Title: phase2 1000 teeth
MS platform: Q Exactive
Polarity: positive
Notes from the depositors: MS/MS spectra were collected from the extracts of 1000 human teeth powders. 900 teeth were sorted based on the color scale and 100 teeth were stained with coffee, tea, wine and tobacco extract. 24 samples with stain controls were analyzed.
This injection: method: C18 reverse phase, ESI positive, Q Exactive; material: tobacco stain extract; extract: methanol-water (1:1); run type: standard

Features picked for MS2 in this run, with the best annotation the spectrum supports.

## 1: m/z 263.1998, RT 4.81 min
mz:79.054; rel:104; ann:C6H7+ (C11H20O2 lost)
mz:81.070; rel:354; ann:C6H9+ (C11H18O2 lost)
mz:91.054; rel:92; ann:C7H7+ (C10H20O2 lost)
mz:93.070; rel:509; ann:C7H9+ (C10H18O2 lost)
mz:95.049; rel:97; ann:C6H7O+ (C11H20O lost)
mz:95.085; rel:1000; ann:C7H11+ (C10H16O2 lost)
mz:105.070; rel:360; ann:C8H9+ (C9H18O2 lost)
mz:107.085; rel:444; ann:C8H11+ (C9H16O2 lost)
mz:109.065; rel:673; ann:C7H9O+ (C10H18O lost)
mz:109.101; rel:349; ann:C8H13+ (C9H14O2 lost)
mz:111.080; rel:99; ann:C7H11O+ (C10H16O lost)
mz:119.085; rel:589; ann:C9H11+ (C8H16O2 lost)
mz:121.101; rel:678; ann:C9H13+ (C8H14O2 lost)
mz:123.080; rel:119; ann:C8H11O+ (C9H16O lost)
mz:123.117; rel:266; ann:C9H15+ (C8H12O2 lost)
mz:127.111; rel:114; ann:C8H15O+ (C9H12O lost)
mz:131.085; rel:141; ann:C10H11+ (C7H16O2 lost)
mz:133.101; rel:213; ann:C10H13+ (C7H14O2 lost)
mz:135.080; rel:159; ann:C9H11O+ (C8H16O lost)
mz:135.116; rel:350; ann:C10H15+ (C7H12O2 lost)
mz:137.096; rel:647; ann:C9H13O+ (C8H14O lost)
mz:145.101; rel:923; ann:C11H13+ (C6H14O2 lost)
mz:147.117; rel:764; ann:C11H15+ (C6H12O2 lost)
mz:157.101; rel:176
mz:159.117; rel:161; ann:C12H15+ (C5H12O2 lost)
mz:161.132; rel:285; ann:C12H17+ (C5H10O2 lost)
mz:163.148; rel:161; ann:C12H19+ (C5H8O2 lost)
mz:171.116; rel:182
mz:175.112; rel:150; ann:C12H15O+ (C5H12O lost)
mz:185.132; rel:182; ann:C14H17+ (C3H10O2 lost)
mz:187.148; rel:989; ann:C14H19+ (C3H8O2 lost)
mz:203.179; rel:143; ann:C15H23+ (C2H4O2 lost)
mz:205.158; rel:319; ann:C14H21O+ (C3H6O lost)
mz:227.179; rel:162; ann:C17H23+ (2 H2O lost)
mz:245.189; rel:170; ann:C17H25O+ (H2O lost)
mz:263.200; rel:158; ann:C17H27O2+ precursor
Best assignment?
Ion formula C17H27O2+; adduct and structure open. Estimated probability 1.00.

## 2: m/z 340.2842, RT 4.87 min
mz:81.070; rel:183; ann:C6H9+
mz:85.065; rel:443; ann:C5H9O+
mz:93.070; rel:129; ann:C7H9+
mz:95.085; rel:198; ann:C7H11+
mz:97.065; rel:91; ann:C6H9O+
mz:99.080; rel:41; ann:C6H11O+
mz:105.070; rel:94; ann:C8H9+
mz:107.085; rel:127; ann:C8H11+
mz:109.065; rel:137; ann:C7H9O+
mz:109.101; rel:187; ann:C8H13+
mz:111.080; rel:1000; ann:C7H11O+
mz:111.116; rel:41; ann:C8H15+
mz:119.085; rel:135; ann:C9H11+
mz:121.101; rel:229; ann:C9H13+
mz:123.117; rel:89; ann:C9H15+
mz:125.096; rel:36
mz:127.075; rel:54; ann:C7H11O2+
mz:127.111; rel:48; ann:C8H15O+
mz:133.101; rel:71; ann:C10H13+
mz:135.117; rel:126; ann:C10H15+
mz:137.132; rel:40
mz:139.111; rel:92; ann:C9H15O+
mz:145.101; rel:59; ann:C11H13+ (C9H25NO3 lost)
mz:147.117; rel:90; ann:C11H15+ (C9H23NO3 lost)
mz:149.132; rel:48; ann:C11H17+ (C9H21NO3 lost)
mz:151.111; rel:37
mz:157.122; rel:130; ann:C9H17O2+ (C11H21NO lost)
mz:159.116; rel:49; ann:C12H15+ (C8H23NO3 lost)
mz:161.132; rel:148; ann:C12H17+ (C8H21NO3 lost)
mz:179.142; rel:45; ann:C12H19O+ (C8H19NO2 lost)
mz:187.148; rel:46; ann:C14H19+ (C6H19NO3 lost)
mz:189.163; rel:38
mz:197.153; rel:40
mz:287.235; rel:62
mz:305.246; rel:86; ann:C20H33O2+ (H2O + NH3 lost)
mz:323.256; rel:43; ann:C20H35O3+ (NH3 lost)
Which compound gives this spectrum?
Ion formula C20H38NO3+; adduct and structure open. Estimated probability 1.00.

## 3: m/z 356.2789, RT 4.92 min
mz:81.070; rel:65; ann:C6H9+
mz:83.049; rel:59; ann:C5H7O+
mz:93.070; rel:89; ann:C7H9+
mz:95.085; rel:200; ann:C7H11+
mz:97.065; rel:100; ann:C6H9O+
mz:99.080; rel:112; ann:C6H11O+
mz:107.085; rel:117; ann:C8H11+
mz:109.065; rel:55; ann:C7H9O+
mz:109.101; rel:88; ann:C8H13+
mz:119.085; rel:171; ann:C9H11+
mz:121.101; rel:202; ann:C9H13+
mz:123.116; rel:130; ann:C9H15+
mz:125.059; rel:239; ann:C7H9O2+
mz:127.075; rel:95; ann:C7H11O2+
mz:133.101; rel:75; ann:C10H13+
mz:135.116; rel:280; ann:C10H15+
mz:139.111; rel:124; ann:C9H15O+
mz:143.070; rel:239; ann:C7H11O3+
mz:145.101; rel:79; ann:C11H13+
mz:147.116; rel:120; ann:C11H15+
mz:151.111; rel:90; ann:C10H15O+
mz:161.132; rel:48; ann:C12H17+ (C8H21NO4 lost)
mz:163.148; rel:72; ann:C12H19+ (C8H19NO4 lost)
mz:171.116; rel:73; ann:C13H15+ (C7H23NO4 lost)
mz:173.132; rel:51; ann:C13H17+ (C7H21NO4 lost)
mz:187.148; rel:266; ann:C14H19+ (C6H19NO4 lost)
mz:203.179; rel:99
mz:205.158; rel:145
mz:209.153; rel:51; ann:C13H21O2+ (C7H17NO2 lost)
mz:223.169; rel:88; ann:C14H23O2+ (C6H15NO2 lost)
mz:227.179; rel:112; ann:C17H23+ (C3H15NO4 lost)
mz:245.189; rel:142; ann:C17H25O+ (C3H13NO3 lost)
mz:263.200; rel:186; ann:C17H27O2+ (C3H11NO2 lost)
mz:281.210; rel:1000; ann:C17H29O3+ (C3H9NO lost)
mz:303.231; rel:53; ann:C20H31O2+ (2 H2O + NH3 lost)
mz:321.241; rel:90; ann:C20H33O3+ (H2O + NH3 lost)
Annotation?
C20H38NO4+; most likely C20H34O4 as [M+NH4]+. No structure assigned. Estimated probability 0.97.

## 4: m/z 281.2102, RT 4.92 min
mz:81.070; rel:125; ann:C6H9+
mz:85.065; rel:54; ann:C5H9O+ (C12H20O2 lost)
mz:93.070; rel:247; ann:C7H9+ (C10H20O3 lost)
mz:95.085; rel:312; ann:C7H11+ (C10H18O3 lost)
mz:97.065; rel:57; ann:C6H9O+ (C11H20O2 lost)
mz:99.044; rel:82; ann:C5H7O2+ (C12H22O lost)
mz:99.080; rel:309; ann:C6H11O+ (C11H18O2 lost)
mz:105.070; rel:137; ann:C8H9+ (C9H20O3 lost)
mz:107.085; rel:252; ann:C8H11+ (C9H18O3 lost)
mz:109.065; rel:55; ann:C7H9O+ (C10H20O2 lost)
mz:109.101; rel:108; ann:C8H13+ (C9H16O3 lost)
mz:119.085; rel:330; ann:C9H11+ (C8H18O3 lost)
mz:121.101; rel:450; ann:C9H13+ (C8H16O3 lost)
mz:123.080; rel:78; ann:C8H11O+ (C9H18O2 lost)
mz:123.117; rel:120; ann:C9H15+ (C8H14O3 lost)
mz:127.075; rel:98; ann:C7H11O2+ (C10H18O lost)
mz:133.065; rel:1000; ann:C9H9O+ (C8H20O2 lost)
mz:133.101; rel:106; ann:C10H13+ (C7H16O3 lost)
mz:135.117; rel:326; ann:C10H15+ (C7H14O3 lost)
mz:137.095; rel:80; ann:C9H13O+ (C8H16O2 lost)
mz:141.091; rel:60; ann:C8H13O2+ (C9H16O lost)
mz:145.101; rel:195; ann:C11H13+ (C6H16O3 lost)
mz:147.117; rel:269; ann:C11H15+ (C6H14O3 lost)
mz:159.117; rel:59
mz:161.132; rel:65; ann:C12H17+ (C5H12O3 lost)
mz:163.148; rel:105; ann:C12H19+ (C5H10O3 lost)
mz:171.116; rel:91
mz:175.148; rel:52; ann:C13H19+ (C4H10O3 lost)
mz:187.148; rel:437; ann:C14H19+ (C3H10O3 lost)
mz:203.179; rel:116; ann:C15H23+ (C2H6O3 lost)
mz:205.158; rel:196; ann:C14H21O+ (C3H8O2 lost)
mz:223.169; rel:68; ann:C14H23O2+ (C3H6O lost)
mz:227.178; rel:100; ann:C17H23+ (3 H2O lost)
mz:245.190; rel:75; ann:C17H25O+ (2 H2O lost)
mz:263.200; rel:116; ann:C17H27O2+ (H2O lost)
mz:281.210; rel:54; ann:C17H29O3+ precursor
What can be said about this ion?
Ion formula C17H29O3+; adduct and structure open. Estimated probability 0.99. Co-elutes with 3, which gives this ion as a fragment: possibly formed in the source.

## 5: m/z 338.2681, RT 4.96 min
mz:81.070; rel:321; ann:C6H9+
mz:93.070; rel:250; ann:C7H9+
mz:95.085; rel:1000; ann:C7H11+
mz:105.070; rel:194; ann:C8H9+
mz:107.085; rel:402; ann:C8H11+
mz:109.065; rel:186; ann:C7H9O+
mz:109.101; rel:276; ann:C8H13+
mz:111.044; rel:180; ann:C6H7O2+
mz:119.085; rel:688; ann:C9H11+
mz:121.101; rel:607; ann:C9H13+
mz:123.117; rel:207; ann:C9H15+
mz:125.096; rel:131; ann:C8H13O+
mz:131.085; rel:122; ann:C10H11+
mz:133.101; rel:225; ann:C10H13+
mz:135.116; rel:379; ann:C10H15+
mz:137.096; rel:392; ann:C9H13O+
mz:137.132; rel:221; ann:C10H17+
mz:145.101; rel:284; ann:C11H13+ (C9H23NO3 lost)
mz:147.117; rel:347; ann:C11H15+ (C9H21NO3 lost)
mz:151.111; rel:122; ann:C10H15O+ (C10H21NO2 lost)
mz:159.117; rel:830; ann:C12H15+ (C8H21NO3 lost)
mz:161.132; rel:469; ann:C12H17+ (C8H19NO3 lost)
mz:163.148; rel:173; ann:C12H19+ (C8H17NO3 lost)
mz:175.148; rel:213; ann:C13H19+ (C7H17NO3 lost)
mz:177.127; rel:189; ann:C12H17O+ (C8H19NO2 lost)
mz:177.163; rel:108; ann:C13H21+ (C7H15NO3 lost)
mz:185.132; rel:126; ann:C14H17+ (C6H19NO3 lost)
mz:187.148; rel:435
mz:203.179; rel:176; ann:C15H23+ (C5H13NO3 lost)
mz:205.158; rel:202; ann:C14H21O+ (C6H15NO2 lost)
mz:227.179; rel:150; ann:C17H23+ (C3H13NO3 lost)
mz:245.189; rel:228; ann:C17H25O+ (C3H11NO2 lost)
mz:263.200; rel:578; ann:C17H27O2+ (C3H9NO lost)
mz:277.215; rel:188; ann:C18H29O2+ (C2H7NO lost)
mz:285.220; rel:147; ann:C20H29O+ (2 H2O + NH3 lost)
mz:303.231; rel:515; ann:C20H31O2+ (H2O + NH3 lost)
Which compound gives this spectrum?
C20H36NO3+; most likely C20H32O3 as [M+NH4]+. No structure assigned. Estimated probability 0.95.

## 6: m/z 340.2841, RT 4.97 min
mz:81.070; rel:391; ann:C6H9+
mz:85.065; rel:665; ann:C5H9O+
mz:93.070; rel:434; ann:C7H9+
mz:95.085; rel:880; ann:C7H11+
mz:97.065; rel:142; ann:C6H9O+
mz:105.070; rel:202; ann:C8H9+
mz:107.085; rel:544; ann:C8H11+
mz:109.101; rel:440; ann:C8H13+
mz:111.080; rel:1000; ann:C7H11O+
mz:119.085; rel:385; ann:C9H11+
mz:121.101; rel:522; ann:C9H13+
mz:123.117; rel:429; ann:C9H15+
mz:133.101; rel:310; ann:C10H13+
mz:135.117; rel:635; ann:C10H15+
mz:137.132; rel:118; ann:C10H17+
mz:139.111; rel:187; ann:C9H15O+
mz:145.101; rel:192; ann:C11H13+ (C9H25NO3 lost)
mz:147.117; rel:348; ann:C11H15+ (C9H23NO3 lost)
mz:149.132; rel:179; ann:C11H17+ (C9H21NO3 lost)
mz:151.112; rel:133; ann:C10H15O+ (C10H23NO2 lost)
mz:157.122; rel:135; ann:C9H17O2+ (C11H21NO lost)
mz:159.117; rel:220; ann:C12H15+ (C8H23NO3 lost)
mz:161.132; rel:310; ann:C12H17+ (C8H21NO3 lost)
mz:163.148; rel:271; ann:C12H19+ (C8H19NO3 lost)
mz:165.127; rel:222; ann:C11H17O+ (C9H21NO2 lost)
mz:171.116; rel:136; ann:C13H15+ (C7H23NO3 lost)
mz:173.132; rel:187; ann:C13H17+ (C7H21NO3 lost)
mz:175.148; rel:147; ann:C13H19+ (C7H19NO3 lost)
mz:185.132; rel:132; ann:C14H17+ (C6H21NO3 lost)
mz:187.148; rel:218; ann:C14H19+ (C6H19NO3 lost)
mz:189.164; rel:141
mz:213.163; rel:154
mz:229.195; rel:190; ann:C17H25+ (C3H13NO3 lost)
mz:269.226; rel:304; ann:C20H29+ (H9NO3 lost)
mz:287.236; rel:606; ann:C20H31O+ (2 H2O + NH3 lost)
mz:305.246; rel:578; ann:C20H33O2+ (H2O + NH3 lost)
Which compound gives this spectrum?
Ion formula C20H38NO3+; adduct and structure open. Estimated probability 1.00.

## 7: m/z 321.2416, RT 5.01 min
mz:81.070; rel:443; ann:C6H9+
mz:85.065; rel:419; ann:C5H9O+
mz:93.070; rel:265; ann:C7H9+
mz:95.085; rel:633; ann:C7H11+
mz:97.065; rel:100; ann:C6H9O+
mz:105.070; rel:244; ann:C8H9+
mz:107.085; rel:528; ann:C8H11+
mz:109.065; rel:176; ann:C7H9O+
mz:109.101; rel:281; ann:C8H13+
mz:111.080; rel:128; ann:C7H11O+
mz:119.085; rel:309; ann:C9H11+
mz:121.101; rel:372; ann:C9H13+
mz:123.080; rel:100; ann:C8H11O+ (C12H22O2 lost)
mz:123.117; rel:471; ann:C9H15+ (C11H18O3 lost)
mz:125.096; rel:105; ann:C8H13O+ (C12H20O2 lost)
mz:133.101; rel:349; ann:C10H13+ (C10H20O3 lost)
mz:135.116; rel:276; ann:C10H15+ (C10H18O3 lost)
mz:137.096; rel:172; ann:C9H13O+ (C11H20O2 lost)
mz:145.101; rel:295; ann:C11H13+ (C9H20O3 lost)
mz:147.117; rel:542; ann:C11H15+ (C9H18O3 lost)
mz:151.111; rel:236; ann:C10H15O+ (C10H18O2 lost)
mz:159.117; rel:206; ann:C12H15+ (C8H18O3 lost)
mz:161.132; rel:209; ann:C12H17+ (C8H16O3 lost)
mz:163.112; rel:102; ann:C11H15O+ (C9H18O2 lost)
mz:163.148; rel:1000; ann:C12H19+ (C8H14O3 lost)
mz:181.158; rel:216; ann:C12H21O+ (C8H12O2 lost)
mz:187.148; rel:430; ann:C14H19+ (C6H14O3 lost)
mz:203.179; rel:234; ann:C15H23+ (C5H10O3 lost)
mz:227.181; rel:142
mz:243.210; rel:112; ann:C18H27+ (C2H6O3 lost)
mz:245.189; rel:374; ann:C17H25O+ (C3H8O2 lost)
mz:261.220; rel:151; ann:C18H29O+ (C2H4O2 lost)
mz:263.200; rel:203; ann:C17H27O2+ (C3H6O lost)
mz:279.231; rel:117; ann:C18H31O2+ (C2H2O lost)
mz:285.221; rel:108; ann:C20H29O+ (2 H2O lost)
mz:303.231; rel:212; ann:C20H31O2+ (H2O lost)
Annotation?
Ion formula C20H33O3+; adduct and structure open. Estimated probability 1.00.

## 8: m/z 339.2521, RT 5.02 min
mz:81.070; rel:308; ann:C6H9+
mz:93.070; rel:416; ann:C7H9+
mz:95.085; rel:984; ann:C7H11+
mz:97.065; rel:328; ann:C6H9O+
mz:99.080; rel:263; ann:C6H11O+
mz:105.070; rel:161; ann:C8H9+
mz:107.085; rel:562; ann:C8H11+
mz:109.065; rel:184; ann:C7H9O+
mz:109.101; rel:402; ann:C8H13+
mz:111.080; rel:253; ann:C7H11O+
mz:119.085; rel:562; ann:C9H11+
mz:121.101; rel:769; ann:C9H13+
mz:123.080; rel:175; ann:C8H11O+
mz:123.117; rel:492; ann:C9H15+
mz:125.059; rel:210; ann:C7H9O2+
mz:133.101; rel:311; ann:C10H13+
mz:135.003; rel:210
mz:135.117; rel:1000; ann:C10H15+
mz:139.111; rel:622; ann:C9H15O+
mz:145.101; rel:314; ann:C11H13+ (C9H22O4 lost)
mz:147.117; rel:488; ann:C11H15+ (C9H20O4 lost)
mz:151.112; rel:308; ann:C10H15O+ (C10H20O3 lost)
mz:159.116; rel:189; ann:C12H15+ (C8H20O4 lost)
mz:163.111; rel:176; ann:C11H15O+ (C9H20O3 lost)
mz:163.148; rel:299; ann:C12H19+ (C8H16O4 lost)
mz:171.116; rel:188; ann:C13H15+ (C7H20O4 lost)
mz:173.132; rel:221; ann:C13H17+ (C7H18O4 lost)
mz:181.122; rel:167; ann:C11H17O2+ (C9H18O2 lost)
mz:187.148; rel:624
mz:191.143; rel:167; ann:C13H19O+ (C7H16O3 lost)
mz:203.179; rel:207; ann:C15H23+ (C5H12O4 lost)
mz:205.158; rel:302; ann:C14H21O+ (C6H14O3 lost)
mz:227.179; rel:240; ann:C17H23+ (C3H12O4 lost)
mz:245.190; rel:263; ann:C17H25O+ (C3H10O3 lost)
mz:263.200; rel:287; ann:C17H27O2+ (C3H8O2 lost)
mz:281.210; rel:659; ann:C17H29O3+ (C3H6O lost)
Which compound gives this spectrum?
C20H35O4+; most likely C20H34O4 as [M+H]+. No structure assigned. Estimated probability 0.75.

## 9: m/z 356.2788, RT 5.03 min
mz:81.070; rel:76; ann:C6H9+
mz:93.070; rel:110; ann:C7H9+
mz:95.085; rel:274; ann:C7H11+
mz:97.065; rel:73; ann:C6H9O+
mz:99.080; rel:110; ann:C6H11O+
mz:107.085; rel:140; ann:C8H11+
mz:109.101; rel:100; ann:C8H13+
mz:111.080; rel:72; ann:C7H11O+
mz:119.085; rel:192; ann:C9H11+
mz:121.101; rel:239; ann:C9H13+
mz:123.116; rel:173; ann:C9H15+
mz:127.075; rel:88; ann:C7H11O2+
mz:133.101; rel:89; ann:C10H13+
mz:135.116; rel:369; ann:C10H15+
mz:139.111; rel:230; ann:C9H15O+
mz:145.101; rel:95; ann:C11H13+
mz:147.116; rel:146; ann:C11H15+
mz:151.111; rel:131; ann:C10H15O+
mz:163.111; rel:76; ann:C11H15O+ (C9H23NO3 lost)
mz:163.148; rel:103; ann:C12H19+ (C8H19NO4 lost)
mz:171.116; rel:81; ann:C13H15+ (C7H23NO4 lost)
mz:173.132; rel:84; ann:C13H17+ (C7H21NO4 lost)
mz:181.122; rel:92; ann:C11H17O2+ (C9H21NO2 lost)
mz:187.148; rel:294; ann:C14H19+ (C6H19NO4 lost)
mz:191.143; rel:86; ann:C13H19O+ (C7H19NO3 lost)
mz:203.179; rel:107
mz:205.158; rel:172
mz:209.153; rel:96; ann:C13H21O2+ (C7H17NO2 lost)
mz:221.190; rel:69; ann:C15H25O+ (C5H13NO3 lost)
mz:223.169; rel:98; ann:C14H23O2+ (C6H15NO2 lost)
mz:227.179; rel:131; ann:C17H23+ (C3H15NO4 lost)
mz:245.189; rel:157; ann:C17H25O+ (C3H13NO3 lost)
mz:263.200; rel:216; ann:C17H27O2+ (C3H11NO2 lost)
mz:281.210; rel:1000; ann:C17H29O3+ (C3H9NO lost)
mz:321.241; rel:61; ann:C20H33O3+ (H2O + NH3 lost)
mz:339.252; rel:92; ann:C20H35O4+ (NH3 lost)
What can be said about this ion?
C20H38NO4+; most likely C20H34O4 as [M+NH4]+. No structure assigned. Estimated probability 0.98.

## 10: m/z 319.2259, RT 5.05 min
mz:81.070; rel:319; ann:C6H9+
mz:85.065; rel:137; ann:C5H9O+
mz:93.070; rel:391; ann:C7H9+
mz:95.085; rel:295; ann:C7H11+
mz:99.044; rel:511; ann:C5H7O2+
mz:101.059; rel:131; ann:C5H9O2+
mz:105.070; rel:575; ann:C8H9+
mz:107.085; rel:504; ann:C8H11+
mz:109.101; rel:656; ann:C8H13+
mz:119.085; rel:677; ann:C9H11+
mz:121.101; rel:695; ann:C9H13+ (C11H18O3 lost)
mz:125.096; rel:133; ann:C8H13O+ (C12H18O2 lost)
mz:127.111; rel:151; ann:C8H15O+ (C12H16O2 lost)
mz:131.085; rel:158; ann:C10H11+ (C10H20O3 lost)
mz:133.101; rel:1000; ann:C10H13+ (C10H18O3 lost)
mz:135.116; rel:206; ann:C10H15+ (C10H16O3 lost)
mz:145.101; rel:539; ann:C11H13+ (C9H18O3 lost)
mz:147.116; rel:731; ann:C11H15+ (C9H16O3 lost)
mz:157.101; rel:359; ann:C12H13+ (C8H18O3 lost)
mz:159.117; rel:423; ann:C12H15+ (C8H16O3 lost)
mz:161.132; rel:396; ann:C12H17+ (C8H14O3 lost)
mz:171.116; rel:216; ann:C13H15+ (C7H16O3 lost)
mz:173.132; rel:229; ann:C13H17+ (C7H14O3 lost)
mz:175.111; rel:469; ann:C12H15O+ (C8H16O2 lost)
mz:183.116; rel:134
mz:185.132; rel:197; ann:C14H17+ (C6H14O3 lost)
mz:187.148; rel:288; ann:C14H19+ (C6H12O3 lost)
mz:193.122; rel:317; ann:C12H17O2+ (C8H14O lost)
mz:199.148; rel:204; ann:C15H19+ (C5H12O3 lost)
mz:201.127; rel:139; ann:C14H17O+ (C6H14O2 lost)
mz:201.163; rel:177; ann:C15H21+ (C5H10O3 lost)
mz:225.164; rel:137; ann:C17H21+ (C3H10O3 lost)
mz:241.194; rel:133; ann:C18H25+ (C2H6O3 lost)
mz:261.184; rel:392; ann:C17H25O2+ (C3H6O lost)
mz:301.215; rel:273; ann:C20H29O2+ (H2O lost)
mz:319.225; rel:150; ann:C20H31O3+ precursor
What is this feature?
Ion formula C20H31O3+; adduct and structure open. Estimated probability 1.00.

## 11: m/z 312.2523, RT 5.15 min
mz:81.070; rel:197; ann:C6H9+
mz:83.085; rel:49; ann:C6H11+
mz:93.070; rel:297; ann:C7H9+
mz:95.085; rel:471; ann:C7H11+
mz:97.101; rel:124; ann:C7H13+
mz:105.070; rel:120; ann:C8H9+
mz:107.085; rel:495; ann:C8H11+
mz:109.101; rel:968; ann:C8H13+
mz:119.085; rel:271; ann:C9H11+ (C9H23NO3 lost)
mz:121.101; rel:602; ann:C9H13+ (C9H21NO3 lost)
mz:123.117; rel:308; ann:C9H15+ (C9H19NO3 lost)
mz:133.101; rel:253; ann:C10H13+ (C8H21NO3 lost)
mz:135.117; rel:503; ann:C10H15+ (C8H19NO3 lost)
mz:137.096; rel:144; ann:C9H13O+ (C9H21NO2 lost)
mz:145.102; rel:52; ann:C11H13+ (C7H21NO3 lost)
mz:147.116; rel:359; ann:C11H15+ (C7H19NO3 lost)
mz:149.096; rel:50; ann:C10H13O+ (C8H21NO2 lost)
mz:149.132; rel:189; ann:C11H17+ (C7H17NO3 lost)
mz:151.112; rel:141; ann:C10H15O+ (C8H19NO2 lost)
mz:159.117; rel:69; ann:C12H15+ (C6H19NO3 lost)
mz:161.133; rel:156; ann:C12H17+ (C6H17NO3 lost)
mz:163.148; rel:334; ann:C12H19+ (C6H15NO3 lost)
mz:165.163; rel:47; ann:C12H21+ (C6H13NO3 lost)
mz:167.106; rel:51; ann:C10H15O2+ (C8H19NO lost)
mz:175.148; rel:59
mz:177.128; rel:52
mz:181.122; rel:47; ann:C11H17O2+ (C7H17NO lost)
mz:195.138; rel:52; ann:C12H19O2+ (C6H15NO lost)
mz:201.163; rel:184; ann:C15H21+ (C3H13NO3 lost)
mz:203.179; rel:240; ann:C15H23+ (C3H11NO3 lost)
mz:217.158; rel:58; ann:C15H21O+ (C3H13NO2 lost)
mz:221.154; rel:136
mz:241.195; rel:185; ann:C18H25+ (H9NO3 lost)
mz:259.206; rel:257; ann:C18H27O+ (2 H2O + NH3 lost)
mz:277.215; rel:1000; ann:C18H29O2+ (H2O + NH3 lost)
mz:295.226; rel:412; ann:C18H31O3+ (NH3 lost)
What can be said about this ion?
C18H34NO3+; most likely C18H30O3 as [M+NH4]+. No structure assigned. Estimated probability 0.88.

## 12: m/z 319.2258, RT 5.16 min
mz:81.070; rel:167; ann:C6H9+
mz:85.065; rel:79
mz:93.070; rel:140; ann:C7H9+
mz:95.085; rel:160; ann:C7H11+
mz:99.044; rel:301
mz:105.070; rel:252; ann:C8H9+
mz:107.085; rel:265; ann:C8H11+
mz:109.101; rel:523; ann:C8H13+
mz:119.085; rel:306; ann:C9H11+
mz:121.101; rel:174; ann:C9H13+ (C11H18O3 lost)
mz:125.096; rel:124
mz:127.111; rel:101
mz:131.085; rel:99; ann:C10H11+ (C10H20O3 lost)
mz:133.101; rel:407; ann:C10H13+ (C10H18O3 lost)
mz:135.117; rel:94; ann:C10H15+ (C10H16O3 lost)
mz:145.101; rel:350; ann:C11H13+ (C9H18O3 lost)
mz:147.117; rel:428; ann:C11H15+ (C9H16O3 lost)
mz:157.101; rel:214; ann:C12H13+ (C8H18O3 lost)
mz:159.117; rel:258; ann:C12H15+ (C8H16O3 lost)
mz:161.132; rel:225; ann:C12H17+ (C8H14O3 lost)
mz:171.116; rel:110; ann:C13H15+ (C7H16O3 lost)
mz:173.132; rel:142; ann:C13H17+ (C7H14O3 lost)
mz:175.111; rel:289; ann:C12H15O+ (C8H16O2 lost)
mz:183.116; rel:105
mz:185.132; rel:117; ann:C14H17+ (C6H14O3 lost)
mz:187.148; rel:202; ann:C14H19+ (C6H12O3 lost)
mz:193.122; rel:202
mz:199.148; rel:155; ann:C15H19+ (C5H12O3 lost)
mz:201.127; rel:108
mz:201.163; rel:112; ann:C15H21+ (C5H10O3 lost)
mz:205.158; rel:101
mz:225.163; rel:109
mz:241.194; rel:93
mz:261.184; rel:303
mz:301.215; rel:330
mz:319.224; rel:1000; ann:C20H31O3+ precursor
What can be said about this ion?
Tentative: 7-hydroxy-10-(hydroxymethyl)-4,8,11,15-tetramethylbicyclo[11.2.0]pentadeca-4,8,14-trien-6-one (C20H30O3, [M+H]+), CC1=CC(=O)C(O)C(C)=CC(CO)C(C)CC2C=C(C)C2CC1, or a close isomer. Alternative with the same formula: CC1=CC(=O)C(=O)C(C)CC(CO)C(C)CC2C=C(C)C2CC1.

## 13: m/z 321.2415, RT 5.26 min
mz:81.070; rel:560; ann:C6H9+
mz:83.085; rel:170; ann:C6H11+
mz:85.065; rel:188; ann:C5H9O+
mz:93.070; rel:342; ann:C7H9+
mz:95.049; rel:732; ann:C6H7O+
mz:95.085; rel:695; ann:C7H11+
mz:105.070; rel:250; ann:C8H9+
mz:107.085; rel:750; ann:C8H11+
mz:109.064; rel:161; ann:C7H9O+
mz:109.101; rel:513; ann:C8H13+
mz:113.096; rel:300; ann:C7H13O+
mz:119.085; rel:424; ann:C9H11+
mz:121.101; rel:1000; ann:C9H13+
mz:123.080; rel:565; ann:C8H11O+ (C12H22O2 lost)
mz:123.117; rel:564; ann:C9H15+ (C11H18O3 lost)
mz:125.096; rel:229; ann:C8H13O+ (C12H20O2 lost)
mz:133.101; rel:331; ann:C10H13+ (C10H20O3 lost)
mz:135.116; rel:453; ann:C10H15+ (C10H18O3 lost)
mz:137.096; rel:266; ann:C9H13O+ (C11H20O2 lost)
mz:141.127; rel:347; ann:C9H17O+ (C11H16O2 lost)
mz:145.101; rel:345; ann:C11H13+ (C9H20O3 lost)
mz:147.117; rel:288; ann:C11H15+ (C9H18O3 lost)
mz:149.096; rel:157; ann:C10H13O+ (C10H20O2 lost)
mz:151.111; rel:197; ann:C10H15O+ (C10H18O2 lost)
mz:159.116; rel:320; ann:C12H15+ (C8H18O3 lost)
mz:161.132; rel:402; ann:C12H17+ (C8H16O3 lost)
mz:163.111; rel:442; ann:C11H15O+ (C9H18O2 lost)
mz:201.163; rel:153; ann:C15H21+ (C5H12O3 lost)
mz:203.180; rel:213; ann:C15H23+ (C5H10O3 lost)
mz:221.189; rel:183; ann:C15H25O+ (C5H8O2 lost)
mz:227.179; rel:244; ann:C17H23+ (C3H10O3 lost)
mz:245.189; rel:317; ann:C17H25O+ (C3H8O2 lost)
mz:263.200; rel:516; ann:C17H27O2+ (C3H6O lost)
mz:285.221; rel:191; ann:C20H29O+ (2 H2O lost)
mz:303.230; rel:263; ann:C20H31O2+ (H2O lost)
mz:321.241; rel:229; ann:C20H33O3+ precursor
Best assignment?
Ion formula C20H33O3+; adduct and structure open. Estimated probability 1.00.

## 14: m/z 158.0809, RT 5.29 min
mz:84.044; rel:192; ann:C4H6NO+ (C3H6O2 lost)
mz:98.060; rel:61; ann:C5H8NO+ (C2H4O2 lost)
mz:102.091; rel:73; ann:C5H12NO+ (C2O2 lost)
mz:112.075; rel:1000; ann:C6H10NO+ (CH2O2 lost)
mz:112.112; rel:32
mz:116.070; rel:378; ann:C5H10NO2+ (C2H2O lost)
mz:128.107; rel:25
mz:140.070; rel:73; ann:C7H10NO2+ (H2O lost)
mz:158.080; rel:349; ann:C7H12NO3+ precursor
What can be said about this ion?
Ion formula C7H12NO3+; adduct and structure open. Estimated probability 1.00.
Ranked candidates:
2-(ethylamino)pentanedioic acid, CCNC(CCC(=O)O)C(=O)O as [M+H-H2O]+ 0.10
1-ethyl-5-oxopyrrolidine-2-carboxylic acid, CCN1C(=O)CCC1C(=O)O as [M+H]+ 0.06
none of these 0.84

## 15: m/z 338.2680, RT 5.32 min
mz:81.070; rel:388; ann:C6H9+
mz:83.085; rel:63; ann:C6H11+
mz:85.065; rel:99; ann:C5H9O+
mz:93.070; rel:168; ann:C7H9+
mz:95.085; rel:272; ann:C7H11+
mz:97.065; rel:106; ann:C6H9O+
mz:99.044; rel:163; ann:C5H7O2+
mz:105.070; rel:140; ann:C8H9+
mz:107.085; rel:336; ann:C8H11+
mz:109.065; rel:67; ann:C7H9O+
mz:109.101; rel:380; ann:C8H13+
mz:119.085; rel:282; ann:C9H11+
mz:121.101; rel:404; ann:C9H13+
mz:123.117; rel:377; ann:C9H15+
mz:125.059; rel:67; ann:C7H9O2+
mz:127.075; rel:80; ann:C7H11O2+
mz:127.111; rel:1000; ann:C8H15O+
mz:133.101; rel:289; ann:C10H13+
mz:135.116; rel:321; ann:C10H15+
mz:145.101; rel:85; ann:C11H13+ (C9H23NO3 lost)
mz:147.117; rel:216; ann:C11H15+ (C9H21NO3 lost)
mz:149.132; rel:204; ann:C11H17+ (C9H19NO3 lost)
mz:159.117; rel:140; ann:C12H15+ (C8H21NO3 lost)
mz:161.132; rel:91; ann:C12H17+ (C8H19NO3 lost)
mz:163.111; rel:72; ann:C11H15O+ (C9H21NO2 lost)
mz:163.148; rel:90; ann:C12H19+ (C8H17NO3 lost)
mz:175.111; rel:78; ann:C12H15O+ (C8H21NO2 lost)
mz:177.127; rel:209; ann:C12H17O+ (C8H19NO2 lost)
mz:179.179; rel:134; ann:C13H23+ (C7H13NO3 lost)
mz:187.148; rel:80
mz:189.163; rel:295; ann:C14H21+ (C6H15NO3 lost)
mz:193.122; rel:125; ann:C12H17O2+ (C8H19NO lost)
mz:195.138; rel:225; ann:C12H19O2+ (C8H17NO lost)
mz:247.169; rel:62
mz:285.220; rel:101; ann:C20H29O+ (2 H2O + NH3 lost)
mz:303.231; rel:370; ann:C20H31O2+ (H2O + NH3 lost)
What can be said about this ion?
C20H36NO3+; most likely C20H32O3 as [M+NH4]+. No structure assigned. Estimated probability 0.98.

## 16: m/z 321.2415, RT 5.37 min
mz:79.054; rel:178; ann:C6H7+
mz:81.070; rel:1000; ann:C6H9+
mz:85.065; rel:216; ann:C5H9O+
mz:93.070; rel:441; ann:C7H9+
mz:95.085; rel:598; ann:C7H11+
mz:97.065; rel:191; ann:C6H9O+
mz:99.044; rel:274; ann:C5H7O2+
mz:105.070; rel:444; ann:C8H9+
mz:107.085; rel:955; ann:C8H11+
mz:109.065; rel:253; ann:C7H9O+
mz:109.101; rel:664; ann:C8H13+
mz:119.085; rel:667; ann:C9H11+
mz:121.101; rel:753; ann:C9H13+
mz:123.080; rel:474; ann:C8H11O+ (C12H22O2 lost)
mz:123.116; rel:456; ann:C9H15+ (C11H18O3 lost)
mz:127.075; rel:138; ann:C7H11O2+ (C13H22O lost)
mz:127.111; rel:249; ann:C8H15O+ (C12H18O2 lost)
mz:133.101; rel:648; ann:C10H13+ (C10H20O3 lost)
mz:135.116; rel:589; ann:C10H15+ (C10H18O3 lost)
mz:145.101; rel:234; ann:C11H13+ (C9H20O3 lost)
mz:147.117; rel:494; ann:C11H15+ (C9H18O3 lost)
mz:149.132; rel:474; ann:C11H17+ (C9H16O3 lost)
mz:159.116; rel:423; ann:C12H15+ (C8H18O3 lost)
mz:161.132; rel:247; ann:C12H17+ (C8H16O3 lost)
mz:163.111; rel:182; ann:C11H15O+ (C9H18O2 lost)
mz:163.148; rel:295; ann:C12H19+ (C8H14O3 lost)
mz:177.127; rel:395; ann:C12H17O+ (C8H16O2 lost)
mz:187.148; rel:236; ann:C14H19+ (C6H14O3 lost)
mz:189.163; rel:665; ann:C14H21+ (C6H12O3 lost)
mz:195.137; rel:329; ann:C12H19O2+ (C8H14O lost)
mz:227.180; rel:159; ann:C17H23+ (C3H10O3 lost)
mz:245.190; rel:210; ann:C17H25O+ (C3H8O2 lost)
mz:247.169; rel:144; ann:C16H23O2+ (C4H10O lost)
mz:263.200; rel:170; ann:C17H27O2+ (C3H6O lost)
mz:285.220; rel:193; ann:C20H29O+ (2 H2O lost)
mz:303.231; rel:544; ann:C20H31O2+ (H2O lost)
Which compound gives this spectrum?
Ion formula C20H33O3+; adduct and structure open. Estimated probability 1.00.

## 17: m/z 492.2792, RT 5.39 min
mz:81.033; rel:73; ann:C5H5O+
mz:85.065; rel:257; ann:C5H9O+
mz:97.028; rel:58; ann:C5H5O2+
mz:109.028; rel:1000; ann:C6H5O2+
mz:127.039; rel:425; ann:C6H7O3+
mz:139.039; rel:56; ann:C7H7O3+
mz:169.049; rel:269; ann:C8H9O4+
mz:253.107; rel:38
mz:271.117; rel:23
Annotation?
C23H42NO10+; most likely C23H38O10 as [M+NH4]+. No structure assigned. Estimated probability 0.99.

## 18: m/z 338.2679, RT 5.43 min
mz:81.070; rel:646; ann:C6H9+
mz:85.065; rel:190; ann:C5H9O+
mz:93.070; rel:271; ann:C7H9+
mz:95.085; rel:412; ann:C7H11+
mz:97.065; rel:158; ann:C6H9O+
mz:99.044; rel:284; ann:C5H7O2+
mz:101.059; rel:117; ann:C5H9O2+
mz:105.070; rel:251; ann:C8H9+
mz:107.085; rel:539; ann:C8H11+
mz:109.101; rel:590; ann:C8H13+
mz:119.085; rel:467; ann:C9H11+
mz:121.101; rel:690; ann:C9H13+
mz:123.116; rel:473; ann:C9H15+
mz:127.075; rel:171; ann:C7H11O2+
mz:127.111; rel:1000; ann:C8H15O+
mz:133.101; rel:461; ann:C10H13+
mz:135.116; rel:540; ann:C10H15+
mz:145.101; rel:145; ann:C11H13+ (C9H23NO3 lost)
mz:147.116; rel:354; ann:C11H15+ (C9H21NO3 lost)
mz:149.132; rel:357; ann:C11H17+ (C9H19NO3 lost)
mz:159.116; rel:229; ann:C12H15+ (C8H21NO3 lost)
mz:161.132; rel:144; ann:C12H17+ (C8H19NO3 lost)
mz:163.111; rel:131; ann:C11H15O+ (C9H21NO2 lost)
mz:163.148; rel:160; ann:C12H19+ (C8H17NO3 lost)
mz:175.111; rel:139; ann:C12H15O+ (C8H21NO2 lost)
mz:177.127; rel:365; ann:C12H17O+ (C8H19NO2 lost)
mz:179.179; rel:179; ann:C13H23+ (C7H13NO3 lost)
mz:181.122; rel:119; ann:C11H17O2+ (C9H19NO lost)
mz:187.148; rel:128
mz:189.163; rel:602; ann:C14H21+ (C6H15NO3 lost)
mz:193.122; rel:222; ann:C12H17O2+ (C8H19NO lost)
mz:195.137; rel:486; ann:C12H19O2+ (C8H17NO lost)
mz:247.169; rel:118
mz:285.220; rel:193; ann:C20H29O+ (2 H2O + NH3 lost)
mz:303.231; rel:760; ann:C20H31O2+ (H2O + NH3 lost)
mz:321.241; rel:140; ann:C20H33O3+ (NH3 lost)
Best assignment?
Ion formula C20H36NO3+; adduct and structure open. Estimated probability 1.00.
